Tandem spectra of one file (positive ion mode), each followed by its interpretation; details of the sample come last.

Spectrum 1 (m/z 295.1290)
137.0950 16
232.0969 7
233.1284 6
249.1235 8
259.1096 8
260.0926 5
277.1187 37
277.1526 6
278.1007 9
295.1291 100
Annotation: The ion is C14H19N2O5+. It comes off at 1.9 min.
Assigned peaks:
  295.1291: precursor
  277.1187: C14H17N2O4+ (H2O lost)
  260.0926: C14H14NO4+ (H2O + NH3 lost)
  249.1235: C13H17N2O3+ (CH2O2 lost)
  233.1284: C13H17N2O2+ (CH2O3 lost)
  232.0969: C13H14NO3+ (CH5NO2 lost)

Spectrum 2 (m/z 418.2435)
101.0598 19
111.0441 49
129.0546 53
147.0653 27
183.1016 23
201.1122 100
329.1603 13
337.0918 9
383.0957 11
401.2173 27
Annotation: The ion is C20H36NO8+. It comes off at 1.9 min.
Assigned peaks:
  401.2173: C20H33O8+ (NH3 lost)
  329.1603: C16H25O7+ (C4H11NO lost)
  201.1122: C10H17O4+
  183.1016: C10H15O3+
  147.0653: C6H11O4+
  129.0546: C6H9O3+
  111.0441: C6H7O2+
  101.0598: C5H9O2+

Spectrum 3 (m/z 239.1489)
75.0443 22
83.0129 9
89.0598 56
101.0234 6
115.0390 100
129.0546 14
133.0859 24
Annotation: Ion C10H23O6+, likely [M+H]+ of C10H22O6; structure open. It comes off at 1.9 min.
Assigned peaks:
  133.0859: C6H13O3+
  129.0546: C6H9O3+
  115.0390: C5H7O3+
  101.0234: C4H5O3+
  89.0598: C4H9O2+
  83.0129: C4H3O2+
  75.0443: C3H7O2+

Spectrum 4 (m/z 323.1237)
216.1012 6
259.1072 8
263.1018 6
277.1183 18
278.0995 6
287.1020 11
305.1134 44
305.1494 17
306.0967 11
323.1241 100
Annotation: The ion is C15H19N2O6+. It comes off at 1.9 min.
Assigned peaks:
  323.1241: precursor
  306.0967: C15H16NO6+ (NH3 lost)
  305.1134: C15H17N2O5+ (H2O lost)
  287.1020: C15H15N2O4+ (2 H2O lost)
  277.1183: C14H17N2O4+ (CH2O2 lost)
  263.1018: C13H15N2O4+ (C2H4O2 lost)
  259.1072: C14H15N2O3+ (CH2O2 + H2O lost)
  216.1012: C13H14NO2+

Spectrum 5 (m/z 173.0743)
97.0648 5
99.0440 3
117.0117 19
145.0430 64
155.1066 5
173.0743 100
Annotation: Ion formula probably C7H13N2OS+. It comes off at 1.9 min.
Assigned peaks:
  173.0743: precursor
  145.0430: C5H9N2OS+ (C2H4 lost)
  117.0117: C3H5N2OS+ (C4H8 lost)
  97.0648: C6H9O+ (CH4N2S lost)

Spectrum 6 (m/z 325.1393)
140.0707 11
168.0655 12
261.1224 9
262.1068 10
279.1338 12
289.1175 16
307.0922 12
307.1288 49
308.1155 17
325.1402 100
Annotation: The ion is C15H21N2O6+. It comes off at 2.0 min.
Assigned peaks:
  325.1402: precursor
  307.1288: C15H19N2O5+ (H2O lost)
  289.1175: C15H17N2O4+ (2 H2O lost)
  279.1338: C14H19N2O4+ (CH2O2 lost)
  262.1068: C14H16NO4+ (CH5NO2 lost)
  168.0655: C8H10NO3+
  140.0707: C7H10NO2+

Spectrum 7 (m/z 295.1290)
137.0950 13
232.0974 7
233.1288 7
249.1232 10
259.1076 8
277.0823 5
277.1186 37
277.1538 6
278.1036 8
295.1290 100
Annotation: The ion is C14H19N2O5+. It comes off at 2.0 min.
Assigned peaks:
  295.1290: precursor
  277.1186: C14H17N2O4+ (H2O lost)
  259.1076: C14H15N2O3+ (2 H2O lost)
  249.1232: C13H17N2O3+ (CH2O2 lost)
  233.1288: C13H17N2O2+ (CH2O3 lost)
  232.0974: C13H14NO3+ (CH5NO2 lost)

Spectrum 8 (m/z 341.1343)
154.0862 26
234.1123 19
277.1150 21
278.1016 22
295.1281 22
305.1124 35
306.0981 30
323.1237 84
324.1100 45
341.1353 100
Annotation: The ion is C15H21N2O7+. It comes off at 2.0 min.
Assigned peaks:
  341.1353: precursor
  323.1237: C15H19N2O6+ (H2O lost)
  306.0981: C15H16NO6+ (H2O + NH3 lost)
  305.1124: C15H17N2O5+ (2 H2O lost)
  295.1281: C14H19N2O5+ (CH2O2 lost)
  278.1016: C14H16NO5+ (CH5NO2 lost)
  234.1123: C13H16NO3+
  154.0862: C8H12NO2+

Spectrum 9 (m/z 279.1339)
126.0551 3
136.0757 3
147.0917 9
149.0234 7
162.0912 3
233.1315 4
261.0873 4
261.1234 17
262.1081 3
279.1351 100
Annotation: The ion is C14H19N2O4+. It comes off at 2.0 min.
Assigned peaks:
  279.1351: precursor
  262.1081: C14H16NO4+ (NH3 lost)
  261.1234: C14H17N2O3+ (H2O lost)
  162.0912: C10H12NO+
  149.0234: C8H5O3+
  147.0917: C9H11N2+
  136.0757: C8H10NO+
  126.0551: C6H8NO2+

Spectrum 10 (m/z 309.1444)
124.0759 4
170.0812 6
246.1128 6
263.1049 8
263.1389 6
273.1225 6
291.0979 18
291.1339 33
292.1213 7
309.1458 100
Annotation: The ion is C15H21N2O5+. It comes off at 2.0 min.
Assigned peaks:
  309.1458: precursor
  291.1339: C15H19N2O4+ (H2O lost)
  273.1225: C15H17N2O3+ (2 H2O lost)
  263.1389: C14H19N2O3+ (CH2O2 lost)
  246.1128: C14H16NO3+ (CH5NO2 lost)
  170.0812: C8H12NO3+
  124.0759: C7H10NO+

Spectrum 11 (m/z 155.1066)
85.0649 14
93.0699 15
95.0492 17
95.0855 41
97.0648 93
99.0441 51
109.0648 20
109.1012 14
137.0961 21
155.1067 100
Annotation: Ion C9H15O2+, likely [M+H]+ of C9H14O2; structure open. It comes off at 2.0 min.
Assigned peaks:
  155.1067: precursor
  137.0961: C9H13O+ (H2O lost)
  109.1012: C8H13+ (CH2O2 lost)
  109.0648: C7H9O+ (C2H6O lost)
  99.0441: C5H7O2+ (C4H8 lost)
  97.0648: C6H9O+ (C3H6O lost)
  95.0855: C7H11+ (C2H4O2 lost)
  95.0492: C6H7O+ (C3H8O lost)
  93.0699: C7H9+ (C2H6O2 lost)
  85.0649: C5H9O+ (C4H6O lost)
Candidates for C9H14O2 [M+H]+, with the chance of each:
  4-Oxo-2-nonenal, CCCCCC(=O)C=CC=O 0.09
  3Z-Nonen-2,5-dione, CCCCC(=O)C=CC(C)=O 0.06
  5-pentyl-3H-furan-2-one, CCCCCC1=CCC(=O)O1 0.05
  (5-butylfuran-2-yl)methanol, CCCCc1ccc(CO)o1 0.03
  something else 0.77

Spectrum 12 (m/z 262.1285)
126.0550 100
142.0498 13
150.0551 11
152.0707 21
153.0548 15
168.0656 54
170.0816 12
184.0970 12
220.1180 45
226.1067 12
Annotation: The ion is C11H20NO6+. It comes off at 2.0 min.
Assigned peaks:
  226.1067: C11H16NO4+ (2 H2O lost)
  220.1180: C9H18NO5+ (C2H2O lost)
  184.0970: C9H14NO3+ (C2H6O3 lost)
  170.0816: C8H12NO3+ (C3H8O3 lost)
  168.0656: C8H10NO3+ (C3H10O3 lost)
  153.0548: C8H9O3+
  152.0707: C8H10NO2+
  150.0551: C8H8NO2+
  142.0498: C6H8NO3+
  126.0550: C6H8NO2+

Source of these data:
Source given for the study: environmental samples
MS platform: Q Exactive
Study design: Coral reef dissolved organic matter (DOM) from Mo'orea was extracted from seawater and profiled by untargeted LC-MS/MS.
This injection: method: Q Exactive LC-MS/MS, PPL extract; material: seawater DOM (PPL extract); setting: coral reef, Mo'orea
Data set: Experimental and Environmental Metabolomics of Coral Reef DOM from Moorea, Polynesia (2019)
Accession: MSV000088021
